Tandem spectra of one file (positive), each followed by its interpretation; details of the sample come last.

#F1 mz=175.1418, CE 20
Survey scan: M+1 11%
{67.055, 0.055} <C5H7+>
{84.081, 1.000} <C5H10N+ (C3H9NO2 lost)>
{85.085, 0.062}
{130.086, 0.322} <C6H12NO2+ (C2H7N lost)>
{130.122, 0.099} <C7H16NO+ (CH3NO lost)>
{175.144, 0.162} <precursor>
-> Ion formula C8H19N2O2+; adduct and structure open. RT = 14.8 min.
Possible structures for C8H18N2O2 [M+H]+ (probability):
0.13 N6,N6-Dimethyllysine, CN(C)CCCCC(N)C(=O)O
0.87 something else

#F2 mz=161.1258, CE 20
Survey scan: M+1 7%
{67.054, 0.035}
{84.081, 1.000} <C5H10N+ (C2H7NO2 lost)>
{85.084, 0.066}
{98.096, 0.117} <C6H12N+ (CH5NO2 lost)>
{116.107, 0.036}
{130.086, 0.279} <C6H12NO2+ (CH5N lost)>
{161.128, 0.086} <precursor>
-> Ion formula C7H17N2O2+; adduct and structure open. RT = 15.3 min

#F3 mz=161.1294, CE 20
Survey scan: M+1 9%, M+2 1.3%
{67.054, 0.043} <C5H7+ (C2H10N2O2 lost)>
{70.065, 0.022}
{84.081, 1.000} <C5H10N+ (C2H7NO2 lost)>
{85.084, 0.067}
{98.097, 0.069} <C6H12N+ (CH5NO2 lost)>
{116.107, 0.037}
{130.086, 0.258} <C6H12NO2+ (CH5N lost)>
{161.127, 0.073} <precursor>
-> Ion formula C7H17N2O2+; adduct and structure open. Likely class: Carboxylic acids and derivatives. RT = 15.5 min

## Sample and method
Sample origin: Homo sapiens
Acquired on: Bruker Impact II QqTOF
Material: serum
Clinical group: decompensated NAFLD-related cirrhosis
Method: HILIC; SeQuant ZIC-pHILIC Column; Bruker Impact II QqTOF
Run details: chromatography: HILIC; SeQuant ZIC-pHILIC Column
Title: Cirrhosis-related metabolomics study
